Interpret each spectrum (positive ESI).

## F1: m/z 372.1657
337.1283, 100 (C17H21O7+ (H2O + NH3 lost))
291.1230, 64 (C16H19O5+ (CH7NO3 lost))
355.1390, 55 (C17H23O8+ (NH3 lost))
319.1176, 54 (C17H19O6+ (2 H2O + NH3 lost))
309.1337, 46 (C16H21O6+ (CH5NO2 lost))
337.1651, 40
319.1545, 39
273.1125, 32 (C16H17O4+ (CH9NO4 lost))
245.1176, 31 (C15H17O3+ (C2H9NO5 lost))
263.1280, 29 (C15H19O4+ (C2H7NO4 lost))
277.1075, 27 (C15H17O5+ (C2H9NO3 lost))
291.1590, 25
231.1020, 24 (C14H15O3+ (C3H11NO5 lost))
203.1068, 21 (C13H15O2+ (C4H11NO6 lost))
259.0968, 20 (C15H15O4+ (C2H11NO4 lost))
301.1439, 20
273.1483, 20
249.1127, 19 (C14H17O4+ (C3H9NO4 lost))
217.1225, 18 (C14H17O2+ (C3H9NO6 lost))
323.1136, 17 (C16H19O7+ (CH7NO lost))
305.1021, 15 (C16H17O6+ (CH9NO2 lost))
301.1073, 14 (C17H17O5+ (H9NO3 lost))
247.1331, 14 (C15H19O3+ (C2H7NO5 lost))
141.0912, 14 (C8H13O2+)
355.1761, 14
229.1229, 14 (C15H17O2+ (C2H9NO6 lost))
231.1377, 13 (C15H19O2+ (C2H7NO6 lost))
227.1075, 13 (C15H15O2+ (C2H11NO6 lost))
295.1176, 13 (C15H19O6+ (C2H7NO2 lost))
201.1279, 12 (C14H17O+ (C3H9NO7 lost))
217.0871, 12
187.1120, 12 (C13H15O+ (C4H11NO7 lost))
157.1012, 12 (C12H13+)
233.1178, 11 (C14H17O3+ (C3H9NO5 lost))
215.1071, 11 (C14H15O2+ (C3H11NO6 lost))
189.0913, 11 (C12H13O2+ (C5H13NO6 lost))
C17H26NO8+; most likely C17H22O8 as [M+NH4]+. No structure assigned. Eluted at 4.8 min.

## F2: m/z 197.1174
197.1174, 100 (C11H17O3+ precursor)
179.1068, 99 (C11H15O2+ (H2O lost))
135.1169, 58 (C10H15+ (CH2O3 lost))
133.1013, 38 (C10H13+ (CH2O2 + H2O lost))
107.0856, 37 (C8H11+ (C3H6O3 lost))
161.0963, 31 (C11H13O+ (2 H2O lost))
93.0700, 12 (C7H9+ (C4H8O3 lost))
119.0857, 8 (C9H11+ (C2H6O3 lost))
105.0700, 7 (C8H9+ (C3H8O3 lost))
151.1120, 7 (C10H15O+ (CH2O2 lost))
137.0962, 7 (C9H13O+ (C2H4O2 lost))
137.0599, 6 (C8H9O2+ (C3H8O lost))
109.1013, 5 (C8H13+ (C3H4O3 lost))
121.0649, 5 (C8H9O+ (C3H8O2 lost))
91.0543, 5 (C7H7+ (C4H10O3 lost))
109.0649, 4 (C7H9O+ (C4H8O2 lost))
95.0492, 4 (C6H7O+ (C5H10O2 lost))
123.0804, 2 (C8H11O+ (C3H6O2 lost))
81.0701, 2 (C6H9+ (C5H8O3 lost))
95.0856, 2 (C7H11+ (C4H6O3 lost))
123.1168, 2 (C9H15+ (C2H2O3 lost))
123.0442, 2 (C7H7O2+ (C4H10O lost))
79.0545, 2 (C6H7+ (C5H10O3 lost))
99.0441, 1 (C5H7O2+ (C6H10O lost))
151.0758, 1 (C9H11O2+ (C2H6O lost))
97.0649, 1
165.0548, 1
147.0805, 1
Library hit: Loliolide; C11H16O3; [M+H]+; CC1(C)CC(O)CC2(C)OC(=O)C=C12. Class: Benzofurans. Eluted at 4.8 min.

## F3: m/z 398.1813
363.1442, 100 (C19H23O7+ (H2O + NH3 lost))
381.1550, 66 (C19H25O8+ (NH3 lost))
345.1334, 56 (C19H21O6+ (2 H2O + NH3 lost))
317.1386, 52 (C18H21O5+ (CH7NO3 lost))
335.1494, 39 (C18H23O6+ (CH5NO2 lost))
99.0442, 39 (C5H7O2+)
299.1282, 35 (C18H19O4+ (CH9NO4 lost))
271.1330, 28 (C17H19O3+ (C2H9NO5 lost))
137.0599, 25 (C8H9O2+)
89.0599, 23 (C4H9O2+)
289.1438, 22 (C17H21O4+ (C2H7NO4 lost))
345.1705, 21
257.1176, 21 (C16H17O3+ (C3H11NO5 lost))
303.1231, 20 (C17H19O5+ (C2H9NO3 lost))
363.1819, 19
229.1228, 17 (C15H17O2+ (C4H11NO6 lost))
327.1229, 17 (C19H19O5+ (H9NO3 lost))
275.1281, 16 (C16H19O4+ (C3H9NO4 lost))
398.1815, 15 (C19H28NO8+ precursor)
285.1125, 14 (C17H17O4+ (C2H11NO4 lost))
243.1388, 14 (C16H19O2+ (C3H9NO6 lost))
133.0862, 14 (C6H13O3+)
253.1232, 13 (C17H17O2+ (C2H11NO6 lost))
363.1066, 13
317.1752, 13
327.1598, 13
321.1335, 12 (C17H21O6+ (C2H7NO2 lost))
299.1643, 12
255.1382, 12 (C17H19O2+ (C2H9NO6 lost))
273.1490, 11 (C17H21O3+ (C2H7NO5 lost))
213.1122, 11 (C11H17O4+ (C8H11NO4 lost))
215.1073, 11 (C14H15O2+ (C5H13NO6 lost))
109.0650, 11 (C7H9O+)
301.1437, 10 (C18H21O4+ (CH7NO4 lost))
211.1124, 10 (C15H15O+ (C4H13NO7 lost))
335.1120, 10 (C17H19O7+ (C2H9NO lost))
C19H28NO8+; most likely C19H24O8 as [M+NH4]+. No structure assigned. Eluted at 4.8 min.

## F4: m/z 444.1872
127.0756, 100 (C7H11O2+)
89.0599, 22 (C4H9O2+)
409.1500, 17 (C20H25O9+ (H2O + NH3 lost))
133.0862, 15 (C6H13O3+)
363.1446, 13 (C19H23O7+ (CH7NO3 lost))
391.1389, 12 (C20H23O8+ (2 H2O + NH3 lost))
131.0705, 12 (C6H11O3+)
345.1342, 9 (C19H21O6+ (CH9NO4 lost))
103.0391, 8 (C4H7O3+)
381.1554, 7 (C19H25O8+ (CH5NO2 lost))
317.1392, 7 (C18H21O5+ (C2H9NO5 lost))
391.1780, 6
349.1290, 6 (C18H21O7+ (C2H9NO3 lost))
83.0494, 6 (C5H7O+)
427.1584, 6
331.1187, 6 (C18H19O6+ (C2H11NO4 lost))
303.1236, 6 (C17H19O5+ (C3H11NO5 lost))
373.1280, 5 (C20H21O7+ (H9NO3 lost))
299.1286, 5 (C18H19O4+ (C2H11NO6 lost))
87.0443, 4 (C4H7O2+)
373.1666, 4
257.1182, 4
285.1129, 4 (C17H17O4+ (C3H13NO6 lost))
377.1237, 4 (C19H21O8+ (CH9NO2 lost))
345.1713, 4
177.1125, 4
409.1905, 4
327.1234, 4
101.0600, 4
367.1398, 4
271.1335, 4
275.1287, 4
335.1500, 3
327.1606, 3
395.1320, 3
313.1078, 3
C20H30NO10+; most likely C20H26O10 as [M+NH4]+. No structure assigned. Eluted at 4.8 min.

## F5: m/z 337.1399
245.0925, 100 (C13H13N2O3+ (C3H8O3 lost))
337.1393, 53 (C16H21N2O6+ precursor)
287.1031, 22 (C15H15N2O4+ (CH6O2 lost))
305.1138, 21 (C15H17N2O5+ (CH4O lost))
259.1086, 16 (C14H15N2O3+ (C2H6O3 lost))
241.0980, 14 (C14H13N2O2+ (C2H8O4 lost))
277.1189, 8 (C14H17N2O4+ (C2H4O2 lost))
227.0823, 7 (C13H11N2O2+ (C3H10O4 lost))
217.0977, 6 (C12H13N2O2+ (C4H8O4 lost))
242.0815, 5 (C14H12NO3+ (C2H9NO3 lost))
270.0763, 4
233.0932, 4
164.0708, 4
244.0993, 3
319.1570, 3
199.0879, 3
320.1511, 2
226.0867, 2
269.0927, 2
301.1441, 2
319.1204, 2
273.1494, 2
203.0819, 2
182.0815, 2
273.1147, 2
171.1169, 2
305.1480, 2
252.0657, 1
145.1012, 1
121.0650, 1
203.1068, 1
159.1171, 1
217.1224, 1
231.0991, 1
291.1248, 1
173.0963, 1
Ion formula C16H21N2O6+; adduct and structure open. Eluted at 4.8 min.

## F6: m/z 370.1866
141.0911, 100 (C8H13O2+)
133.0861, 59 (C6H13O3+)
89.0599, 46 (C4H9O2+)
335.1499, 34 (C18H23O6+ (H2O + NH3 lost))
353.1608, 22 (C18H25O7+ (NH3 lost))
317.1392, 22 (C18H21O5+ (2 H2O + NH3 lost))
289.1441, 18 (C17H21O4+ (CH7NO3 lost))
335.1125, 18
353.1231, 12
271.1333, 12 (C17H19O3+ (CH9NO4 lost))
307.1548, 12 (C17H23O5+ (CH5NO2 lost))
307.1181, 11 (C16H19O6+ (C2H9NO lost))
289.1080, 9 (C16H17O5+ (C2H11NO2 lost))
243.1386, 8 (C16H19O2+ (C2H9NO5 lost))
299.1285, 7 (C18H19O4+ (H9NO3 lost))
229.1225, 7 (C15H17O2+ (C3H11NO5 lost))
317.1024, 7
261.1128, 6 (C15H17O4+ (C3H11NO3 lost))
221.1380, 6 (C10H21O5+ (C8H7NO2 lost))
275.1281, 6 (C16H19O4+ (C2H9NO3 lost))
370.1905, 6 (C18H28NO7+ precursor)
243.1018, 5 (C15H15O3+ (C3H13NO4 lost))
177.1124, 5 (C8H17O4+ (C10H11NO3 lost))
99.0442, 5 (C5H7O2+)
215.1071, 5
203.1067, 5 (C13H15O2+ (C5H13NO5 lost))
217.1225, 5 (C14H17O2+ (C4H11NO5 lost))
201.0914, 5 (C13H13O2+ (C5H15NO5 lost))
257.1177, 5 (C16H17O3+ (C2H11NO4 lost))
271.0972, 5 (C16H15O4+ (C2H13NO3 lost))
335.2067, 5
261.1490, 4 (C16H21O3+ (C2H7NO4 lost))
247.1329, 4 (C15H19O3+ (C3H9NO4 lost))
245.1545, 4 (C16H21O2+ (C2H7NO5 lost))
157.1013, 4 (C12H13+)
239.1486, 4 (C10H23O6+ (C8H5NO lost))
C18H28NO7+; most likely C18H24O7 as [M+NH4]+. No structure assigned. Eluted at 4.8 min.

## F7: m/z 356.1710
117.0547, 100 (C5H9O3+)
321.1340, 50 (C17H21O6+ (H2O + NH3 lost))
339.1440, 37 (C17H23O7+ (NH3 lost))
303.1597, 30
275.1283, 28 (C16H19O4+ (CH7NO3 lost))
303.1235, 24 (C17H19O5+ (2 H2O + NH3 lost))
293.1391, 23 (C16H21O5+ (CH5NO2 lost))
321.1706, 18
133.0861, 18 (C6H13O3+)
89.0599, 18 (C4H9O2+)
261.1492, 15 (C16H21O3+ (CH5NO4 lost))
229.1226, 13 (C15H17O2+ (C2H9NO5 lost))
257.1178, 13 (C16H17O3+ (CH9NO4 lost))
356.1698, 12 (C17H26NO7+ precursor)
261.1129, 11 (C15H17O4+ (C2H9NO3 lost))
247.1331, 10 (C15H19O3+ (C2H7NO4 lost))
215.1074, 10 (C14H15O2+ (C3H11NO5 lost))
233.1173, 8 (C14H17O3+ (C3H9NO4 lost))
321.0970, 8
140.1072, 8
187.1120, 8 (C13H15O+ (C4H11NO6 lost))
231.1383, 7 (C15H19O2+ (C2H7NO5 lost))
203.1069, 7 (C13H15O2+ (C4H11NO5 lost))
243.1018, 7 (C15H15O3+ (C2H11NO4 lost))
257.1539, 7
217.1223, 7 (C14H17O2+ (C3H9NO5 lost))
279.1239, 7 (C15H19O5+ (C2H7NO2 lost))
159.1171, 6 (C12H15+ (C5H11NO7 lost))
285.1127, 6 (C17H17O4+ (H9NO3 lost))
173.0965, 6 (C12H13O+ (C5H13NO6 lost))
219.1019, 6 (C13H15O3+ (C4H11NO4 lost))
143.0259, 6
93.0701, 6 (C7H9+)
339.1810, 6
157.1016, 6 (C12H13+ (C5H13NO7 lost))
171.1170, 6 (C13H15+ (C4H11NO7 lost))
C17H26NO7+; most likely C17H22O7 as [M+NH4]+. No structure assigned. Eluted at 4.8 min.

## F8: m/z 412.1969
377.1601, 100 (C20H25O7+ (H2O + NH3 lost))
359.1494, 66 (C20H23O6+ (2 H2O + NH3 lost))
395.1716, 58 (C20H27O8+ (NH3 lost))
331.1544, 55 (C19H23O5+ (CH7NO3 lost))
377.1218, 49
313.1437, 44 (C19H21O4+ (CH9NO4 lost))
395.1321, 37
331.1175, 34 (C18H19O6+ (C2H11NO2 lost))
349.1278, 32 (C18H21O7+ (C2H9NO lost))
210.1492, 32 (C12H20NO2+)
349.1654, 31 (C19H25O6+ (CH5NO2 lost))
341.1389, 27 (C20H21O5+ (H9NO3 lost))
359.1115, 26
412.2025, 26
271.1332, 23 (C17H19O3+ (C3H11NO5 lost))
317.1391, 22 (C18H21O5+ (C2H9NO3 lost))
285.1487, 22 (C18H21O3+ (C2H9NO5 lost))
285.1125, 20 (C17H17O4+ (C3H13NO4 lost))
299.1281, 19 (C18H19O4+ (C2H11NO4 lost))
303.1230, 17 (C17H19O5+ (C3H11NO3 lost))
267.1382, 17 (C18H19O2+ (C2H11NO6 lost))
257.1177, 16
295.1332, 16 (C19H19O3+ (CH11NO5 lost))
331.7471, 15
253.1238, 15
215.1073, 15 (C14H15O2+ (C6H15NO6 lost))
241.1230, 15
335.1496, 15 (C18H23O6+ (C2H7NO2 lost))
100.1122, 14
229.1228, 14 (C15H17O2+ (C5H13NO6 lost))
289.1436, 14 (C17H21O4+ (C3H9NO4 lost))
111.0442, 14 (C6H7O2+)
182.1540, 14 (C11H20NO+)
313.1069, 14 (C18H17O5+ (C2H13NO3 lost))
243.1382, 14 (C16H19O2+ (C4H11NO6 lost))
303.1593, 13 (C18H23O4+ (C2H7NO4 lost))
Ion formula C20H30NO8+; adduct and structure open. Eluted at 4.9 min.

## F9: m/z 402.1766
367.1389, 100 (C18H23O8+ (H2O + NH3 lost))
321.1334, 69 (C17H21O6+ (CH7NO3 lost))
349.1283, 69 (C18H21O7+ (2 H2O + NH3 lost))
349.1656, 47
339.1441, 45 (C17H23O7+ (CH5NO2 lost))
303.1229, 44 (C17H19O5+ (CH9NO4 lost))
385.1475, 41
307.1177, 37 (C16H19O6+ (C2H9NO3 lost))
367.1765, 36
275.1279, 34 (C16H19O4+ (C2H9NO5 lost))
289.1072, 31 (C16H17O5+ (C2H11NO4 lost))
331.1176, 29 (C18H19O6+ (H9NO3 lost))
261.1126, 28 (C15H17O4+ (C3H11NO5 lost))
303.1593, 28
331.1545, 27
89.0599, 27 (C4H9O2+)
325.1285, 26 (C16H21O7+ (C2H7NO2 lost))
335.1127, 24 (C17H19O7+ (CH9NO2 lost))
353.1234, 23 (C17H21O8+ (CH7NO lost))
279.1230, 23 (C15H19O5+ (C3H9NO4 lost))
321.1700, 23
293.1386, 22 (C16H21O5+ (C2H7NO4 lost))
215.1071, 20 (C14H15O2+ (C4H13NO7 lost))
229.1226, 20 (C15H17O2+ (C3H11NO7 lost))
257.1175, 19 (C16H17O3+ (C2H11NO6 lost))
247.0967, 19
243.1019, 19 (C15H15O3+ (C3H13NO6 lost))
233.1175, 19 (C14H17O3+ (C4H11NO6 lost))
219.1020, 19 (C13H15O3+ (C5H13NO6 lost))
133.0861, 19 (C6H13O3+)
285.1124, 18 (C17H17O4+ (CH11NO5 lost))
289.1434, 18 (C17H21O4+ (CH7NO5 lost))
217.1225, 17 (C14H17O2+ (C4H11NO7 lost))
173.0963, 16 (C12H13O+)
285.1487, 16
247.1332, 16 (C15H19O3+ (C3H9NO6 lost))
C18H28NO9+; most likely C18H24O9 as [M+NH4]+. No structure assigned. Eluted at 4.9 min.

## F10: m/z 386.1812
351.1440, 100 (C18H23O7+ (H2O + NH3 lost))
333.1333, 65 (C18H21O6+ (2 H2O + NH3 lost))
305.1386, 57 (C17H21O5+ (CH7NO3 lost))
369.1543, 49 (C18H25O8+ (NH3 lost))
287.1279, 40 (C17H19O4+ (CH9NO4 lost))
323.1489, 37 (C17H23O6+ (CH5NO2 lost))
259.1331, 26 (C16H19O3+ (C2H9NO5 lost))
245.1176, 24 (C15H17O3+ (C3H11NO5 lost))
291.1228, 24 (C16H19O5+ (C2H9NO3 lost))
315.1225, 24 (C18H19O5+ (H9NO3 lost))
89.0598, 24 (C4H9O2+)
273.1125, 21 (C16H17O4+ (C2H11NO4 lost))
333.1703, 21
277.1435, 20 (C16H21O4+ (C2H7NO4 lost))
351.1811, 17
217.1224, 16 (C14H17O2+ (C4H11NO6 lost))
241.1230, 16 (C16H17O2+ (C2H11NO6 lost))
263.1281, 16 (C15H19O4+ (C3H9NO4 lost))
133.0861, 15 (C6H13O3+)
337.1283, 14 (C17H21O7+ (CH7NO lost))
231.1019, 14
351.1072, 14
231.1379, 14 (C15H19O2+ (C3H9NO6 lost))
103.0391, 14 (C4H7O3+)
309.1334, 14 (C16H21O6+ (C2H7NO2 lost))
319.1178, 14 (C17H19O6+ (CH9NO2 lost))
243.1380, 13 (C16H19O2+ (C2H9NO6 lost))
315.1593, 13
227.1074, 13 (C15H15O2+ (C3H13NO6 lost))
203.1073, 12 (C13H15O2+ (C5H13NO6 lost))
305.1021, 12 (C16H17O6+ (C2H11NO2 lost))
269.1175, 12 (C17H17O3+ (CH11NO5 lost))
323.1125, 11 (C16H19O7+ (C2H9NO lost))
287.1636, 11
199.1114, 11 (C14H15O+ (C4H13NO7 lost))
277.1076, 11 (C15H17O5+ (C3H11NO3 lost))
C18H28NO8+; most likely C18H24O8 as [M+NH4]+. No structure assigned. Eluted at 4.9 min.

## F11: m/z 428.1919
393.1546, 100 (C20H25O8+ (H2O + NH3 lost))
141.0911, 86 (C8H13O2+)
375.1439, 75 (C20H23O7+ (2 H2O + NH3 lost))
347.1491, 64 (C19H23O6+ (CH7NO3 lost))
329.1386, 49 (C19H21O5+ (CH9NO4 lost))
103.0391, 49 (C4H7O3+)
411.1678, 46
365.1602, 37 (C19H25O7+ (CH5NO2 lost))
357.1334, 35 (C20H21O6+ (H9NO3 lost))
287.1278, 34 (C17H19O4+ (C3H11NO5 lost))
301.1436, 34 (C18H21O4+ (C2H9NO5 lost))
333.1337, 30 (C18H21O6+ (C2H9NO3 lost))
171.0658, 29 (C8H11O4+)
315.1228, 28 (C18H19O5+ (C2H11NO4 lost))
393.1154, 23
117.0548, 23 (C5H9O3+)
269.1173, 22 (C17H17O3+ (C3H13NO6 lost))
347.1118, 21 (C18H19O7+ (C2H11NO2 lost))
283.1330, 21 (C18H19O3+ (C2H11NO6 lost))
241.1225, 20
375.1825, 20
351.1445, 19 (C18H23O7+ (C2H7NO2 lost))
311.1277, 19 (C19H19O4+ (CH11NO5 lost))
319.1545, 19 (C18H23O5+ (C2H7NO4 lost))
361.1287, 19 (C19H21O7+ (CH9NO2 lost))
273.1125, 18
301.1074, 17 (C17H17O5+ (C3H13NO4 lost))
365.1219, 17
305.1385, 17 (C17H21O5+ (C3H9NO4 lost))
89.0598, 17 (C4H9O2+)
379.1395, 16 (C19H23O8+ (CH7NO lost))
215.1075, 16 (C14H15O2+)
255.1383, 16 (C17H19O2+ (C3H11NO7 lost))
259.1331, 15 (C16H19O3+ (C4H11NO6 lost))
99.0442, 15 (C5H7O2+)
227.1077, 15 (C15H15O2+)
C20H30NO9+; most likely C20H26O9 as [M+NH4]+. No structure assigned. Eluted at 4.9 min.

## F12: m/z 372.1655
337.1281, 100 (C17H21O7+ (H2O + NH3 lost))
319.1545, 67
291.1229, 60 (C16H19O5+ (CH7NO3 lost))
319.1175, 54 (C17H19O6+ (2 H2O + NH3 lost))
355.1389, 51 (C17H23O8+ (NH3 lost))
337.1652, 49
309.1334, 47 (C16H21O6+ (CH5NO2 lost))
263.1280, 39 (C15H19O4+ (C2H7NO4 lost))
245.1176, 37 (C15H17O3+ (C2H9NO5 lost))
273.1125, 35 (C16H17O4+ (CH9NO4 lost))
301.1439, 30
291.1590, 28
273.1485, 27
231.1021, 26 (C14H15O3+ (C3H11NO5 lost))
277.1073, 26 (C15H17O5+ (C2H9NO3 lost))
203.1069, 24 (C13H15O2+ (C4H11NO6 lost))
217.1224, 23 (C14H17O2+ (C3H9NO6 lost))
259.0968, 20 (C15H15O4+ (C2H11NO4 lost))
323.1128, 19 (C16H19O7+ (CH7NO lost))
227.1072, 19 (C15H15O2+ (C2H11NO6 lost))
249.1125, 17 (C14H17O4+ (C3H9NO4 lost))
247.1331, 17 (C15H19O3+ (C2H7NO5 lost))
355.1758, 17
301.1073, 16 (C17H17O5+ (H9NO3 lost))
217.0871, 15
259.1331, 15 (C16H19O3+ (CH7NO5 lost))
187.1120, 14 (C13H15O+ (C4H11NO7 lost))
295.1179, 14 (C15H19O6+ (C2H7NO2 lost))
229.1225, 14 (C15H17O2+ (C2H9NO6 lost))
205.1225, 14 (C13H17O2+ (C4H9NO6 lost))
277.1434, 13 (C16H21O4+ (CH5NO4 lost))
173.0964, 13 (C12H13O+ (C5H13NO7 lost))
305.1022, 13 (C16H17O6+ (CH9NO2 lost))
157.1014, 13 (C12H13+)
245.1539, 13 (C16H21O2+ (CH5NO6 lost))
199.1119, 13 (C14H15O+ (C3H11NO7 lost))
C17H26NO8+; most likely C17H22O8 as [M+NH4]+. No structure assigned. Eluted at 4.9 min.

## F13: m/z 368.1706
333.1335, 100 (C18H21O6+ (H2O + NH3 lost))
351.1440, 96 (C18H23O7+ (NH3 lost))
351.1816, 54
287.1280, 54 (C17H19O4+ (CH7NO3 lost))
315.1593, 52
333.1704, 49
305.1386, 46 (C17H21O5+ (CH5NO2 lost))
113.0598, 45 (C6H9O2+)
315.1227, 44 (C18H19O5+ (2 H2O + NH3 lost))
305.1750, 30
287.1641, 29
368.1666, 28 (C18H26NO7+ precursor)
241.1229, 22 (C16H17O2+ (C2H9NO5 lost))
259.1332, 21 (C16H19O3+ (C2H7NO4 lost))
350.1617, 20 (C18H24NO6+ (H2O lost))
269.1175, 19 (C17H17O3+ (CH9NO4 lost))
229.1228, 19 (C15H17O2+ (C3H9NO5 lost))
243.1382, 18 (C16H19O2+ (C2H7NO5 lost))
269.1537, 17
245.1174, 15 (C15H17O3+ (C3H9NO4 lost))
273.1125, 15 (C16H17O4+ (C2H9NO3 lost))
227.1072, 14 (C15H15O2+ (C3H11NO5 lost))
259.1691, 14 (C17H23O2+ (CH3NO5 lost))
171.1170, 13 (C13H15+ (C5H11NO7 lost))
291.1233, 13 (C16H19O5+ (C2H7NO2 lost))
157.1015, 12 (C12H13+)
217.1227, 12 (C14H17O2+ (C4H9NO5 lost))
271.1331, 12 (C17H19O3+ (CH7NO4 lost))
333.0970, 12
213.1280, 12 (C15H17O+ (C3H9NO6 lost))
173.0962, 11 (C12H13O+ (C6H13NO6 lost))
297.1489, 11
201.1280, 11 (C14H17O+ (C4H9NO6 lost))
203.1067, 11 (C13H15O2+ (C5H11NO5 lost))
199.1119, 11 (C14H15O+ (C4H11NO6 lost))
289.1437, 11 (C17H21O4+ (CH5NO3 lost))
Ion formula C18H26NO7+; adduct and structure open. Eluted at 4.9 min.

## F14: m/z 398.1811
363.1441, 100 (C19H23O7+ (H2O + NH3 lost))
381.1540, 63 (C19H25O8+ (NH3 lost))
317.1387, 57 (C18H21O5+ (CH7NO3 lost))
345.1333, 53 (C19H21O6+ (2 H2O + NH3 lost))
335.1487, 42 (C18H23O6+ (CH5NO2 lost))
299.1281, 34 (C18H19O4+ (CH9NO4 lost))
271.1330, 29 (C17H19O3+ (C2H9NO5 lost))
345.1704, 25
257.1175, 21 (C16H17O3+ (C3H11NO5 lost))
289.1437, 21 (C17H21O4+ (C2H7NO4 lost))
363.1817, 21
303.1231, 20 (C17H19O5+ (C2H9NO3 lost))
117.0547, 20 (C5H9O3+)
229.1227, 17 (C15H17O2+ (C4H11NO6 lost))
275.1279, 16 (C16H19O4+ (C3H9NO4 lost))
327.1227, 16 (C19H19O5+ (H9NO3 lost))
398.1817, 15 (C19H28NO8+ precursor)
317.1751, 14
285.1125, 14 (C17H17O4+ (C2H11NO4 lost))
243.1383, 14 (C16H19O2+ (C3H9NO6 lost))
299.1640, 14
321.1336, 14 (C17H21O6+ (C2H7NO2 lost))
215.1071, 13 (C14H15O2+ (C5H13NO6 lost))
327.1596, 13
273.1489, 13 (C17H21O3+ (C2H7NO5 lost))
363.1066, 12
211.1126, 12 (C15H15O+ (C4H13NO7 lost))
253.1228, 11 (C17H17O2+ (C2H11NO6 lost))
301.1436, 11 (C18H21O4+ (CH7NO4 lost))
255.1382, 11 (C17H19O2+ (C2H9NO6 lost))
331.1179, 11 (C18H19O6+ (CH9NO2 lost))
203.1070, 11 (C13H15O2+ (C6H13NO6 lost))
173.0963, 10 (C12H13O+)
157.1013, 10 (C12H13+)
243.1017, 10
349.1294, 10 (C18H21O7+ (CH7NO lost))
C19H28NO8+; most likely C19H24O8 as [M+NH4]+. No structure assigned. Eluted at 4.9 min.

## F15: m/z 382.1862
89.0599, 100 (C4H9O2+)
133.0861, 69 (C6H13O3+)
141.0911, 67 (C8H13O2+)
87.0442, 51 (C4H7O2+)
349.1284, 34
103.0391, 34 (C4H7O3+)
129.0911, 30 (C7H13O2+)
367.1391, 26
349.1661, 21
367.2336, 20
85.0650, 19 (C5H9O+)
303.1233, 18 (C17H19O5+ (C2H9NO2 lost))
331.1549, 17
321.1337, 16 (C17H21O6+ (C2H7NO lost))
331.1178, 15
173.1176, 14 (C9H17O3+)
177.1124, 13 (C8H17O4+)
303.1596, 13 (C18H23O4+ (CH5NO3 lost))
367.1773, 11
275.1282, 10 (C16H19O4+ (C3H9NO3 lost))
335.1095, 10
257.1177, 9 (C16H17O3+ (C3H11NO4 lost))
285.1489, 9 (C18H21O3+ (CH7NO4 lost))
285.1127, 9 (C17H17O4+ (C2H11NO3 lost))
229.1223, 7 (C15H17O2+ (C4H11NO5 lost))
313.1440, 7
289.1075, 7 (C16H17O5+ (C3H11NO2 lost))
215.1074, 7 (C14H15O2+ (C5H13NO5 lost))
243.1385, 7 (C16H19O2+ (C3H9NO5 lost))
261.1128, 6 (C15H17O4+ (C4H11NO3 lost))
257.1540, 6 (C17H21O2+ (C2H7NO5 lost))
259.1335, 6 (C16H19O3+ (C3H9NO4 lost))
321.1701, 6 (C18H25O5+ (CH3NO2 lost))
243.1020, 6
307.1175, 5 (C16H19O6+ (C3H9NO lost))
235.1165, 5
C19H28NO7+; most likely C19H24O7 as [M+NH4]+. No structure assigned. Eluted at 4.9 min.

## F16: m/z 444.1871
409.1490, 100 (C20H25O9+ (H2O + NH3 lost))
391.1382, 77 (C20H23O8+ (2 H2O + NH3 lost))
363.1437, 71 (C19H23O7+ (CH7NO3 lost))
345.1331, 57 (C19H21O6+ (CH9NO4 lost))
427.1579, 41
381.1544, 41 (C19H25O8+ (CH5NO2 lost))
391.1771, 39
317.1383, 39 (C18H21O5+ (C2H9NO5 lost))
349.1283, 36 (C18H21O7+ (C2H9NO3 lost))
303.1230, 35 (C17H19O5+ (C3H11NO5 lost))
331.1176, 34 (C18H19O6+ (C2H11NO4 lost))
373.1655, 34
373.1273, 32 (C20H21O7+ (H9NO3 lost))
345.1702, 31
299.1278, 30 (C18H19O4+ (C2H11NO6 lost))
285.1124, 30 (C17H17O4+ (C3H13NO6 lost))
257.1176, 28
327.1223, 27 (C19H19O5+ (CH11NO5 lost))
377.1200, 26
409.1906, 25
327.1595, 25
335.1492, 23 (C18H23O6+ (C2H7NO4 lost))
367.1386, 23 (C18H23O8+ (C2H7NO2 lost))
271.1328, 22 (C17H19O3+ (C3H11NO7 lost))
363.1819, 22
395.1312, 22
229.1228, 21 (C15H17O2+)
127.0756, 21 (C7H11O2+)
241.1231, 21 (C16H17O2+)
243.1023, 21 (C15H15O3+)
331.1548, 20 (C19H23O5+ (CH7NO5 lost))
313.1437, 20 (C19H21O4+ (CH9NO6 lost))
275.1280, 20 (C16H19O4+ (C4H11NO6 lost))
243.1383, 20 (C16H19O2+)
89.0598, 19 (C4H9O2+)
313.1070, 19 (C18H17O5+ (C2H13NO5 lost))
C20H30NO10+; most likely C20H26O10 as [M+NH4]+. No structure assigned. Eluted at 4.9 min.

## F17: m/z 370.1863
117.0547, 100 (C5H9O3+)
103.0391, 99 (C4H7O3+)
335.1482, 77 (C18H23O6+ (H2O + NH3 lost))
353.1590, 52 (C18H25O7+ (NH3 lost))
317.1376, 51 (C18H21O5+ (2 H2O + NH3 lost))
289.1429, 44 (C17H21O4+ (CH7NO3 lost))
335.1115, 39
353.1214, 25
271.1323, 25 (C17H19O3+ (CH9NO4 lost))
235.1170, 24 (C10H19O6+ (C8H9NO lost))
307.1533, 23 (C17H23O5+ (CH5NO2 lost))
289.1068, 20 (C16H17O5+ (C2H11NO2 lost))
307.1170, 19 (C16H19O6+ (C2H9NO lost))
275.1272, 18 (C16H19O4+ (C2H9NO3 lost))
243.1377, 18 (C16H19O2+ (C2H9NO5 lost))
161.0808, 17 (C7H13O4+)
229.1227, 17 (C15H17O2+ (C3H11NO5 lost))
253.1264, 17
299.1271, 15 (C18H19O4+ (H9NO3 lost))
147.0651, 15 (C6H11O4+)
317.1010, 14
261.1118, 13 (C15H17O4+ (C3H11NO3 lost))
257.1176, 13 (C16H17O3+ (C2H11NO4 lost))
261.1479, 13 (C16H21O3+ (C2H7NO4 lost))
207.1221, 12 (C9H19O5+ (C9H9NO2 lost))
215.1073, 12
131.0704, 11 (C6H11O3+)
293.1376, 11
247.1324, 11 (C15H19O3+ (C3H9NO4 lost))
370.1875, 11 (C18H28NO7+ precursor)
243.1012, 11 (C15H15O3+ (C3H13NO4 lost))
203.1070, 11 (C13H15O2+ (C5H13NO5 lost))
245.1539, 11 (C16H21O2+ (C2H7NO5 lost))
187.1121, 10 (C13H15O+ (C5H13NO6 lost))
317.1742, 10
87.0442, 10 (C4H7O2+)
C18H28NO7+; most likely C18H24O7 as [M+NH4]+. No structure assigned. Eluted at 5.0 min.

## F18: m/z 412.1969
377.1602, 100 (C20H25O7+ (H2O + NH3 lost))
359.1495, 64 (C20H23O6+ (2 H2O + NH3 lost))
331.1544, 57 (C19H23O5+ (CH7NO3 lost))
395.1714, 52 (C20H27O8+ (NH3 lost))
313.1439, 41 (C19H21O4+ (CH9NO4 lost))
377.1217, 39
349.1656, 31 (C19H25O6+ (CH5NO2 lost))
395.1321, 28
349.1282, 27 (C18H21O7+ (C2H9NO lost))
103.0392, 26 (C4H7O3+)
285.1490, 25 (C18H21O3+ (C2H9NO5 lost))
341.1389, 24 (C20H21O5+ (H9NO3 lost))
317.1391, 23 (C18H21O5+ (C2H9NO3 lost))
331.1171, 22 (C18H19O6+ (C2H11NO2 lost))
271.1332, 20 (C17H19O3+ (C3H11NO5 lost))
137.0599, 19 (C8H9O2+)
303.1230, 18 (C17H19O5+ (C3H11NO3 lost))
299.1280, 17 (C18H19O4+ (C2H11NO4 lost))
359.1115, 17
303.1594, 17 (C18H23O4+ (C2H7NO4 lost))
229.1227, 16 (C15H17O2+ (C5H13NO6 lost))
285.1125, 16 (C17H17O4+ (C3H13NO4 lost))
257.1175, 15
412.2023, 15
253.1230, 14 (C17H17O2+ (C3H13NO6 lost))
215.1069, 14 (C14H15O2+ (C6H15NO6 lost))
289.1437, 14 (C17H21O4+ (C3H9NO4 lost))
335.1497, 14 (C18H23O6+ (C2H7NO2 lost))
267.1384, 14 (C18H19O2+ (C2H11NO6 lost))
243.1385, 14 (C16H19O2+ (C4H11NO6 lost))
225.1276, 13 (C16H17O+ (C4H13NO7 lost))
313.1071, 13 (C18H17O5+ (C2H13NO3 lost))
257.1537, 12 (C17H21O2+ (C3H9NO6 lost))
295.1330, 12 (C19H19O3+ (CH11NO5 lost))
227.1076, 12
157.1014, 12 (C12H13+)
C20H30NO8+; most likely C20H26O8 as [M+NH4]+. No structure assigned. Eluted at 5.0 min.

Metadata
Source given for the study: Ocean Environmental Samples
Acquired on: Q Exactive
Sample: method: Q Exactive
Study: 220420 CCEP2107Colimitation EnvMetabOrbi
Tags: Ocean
Repository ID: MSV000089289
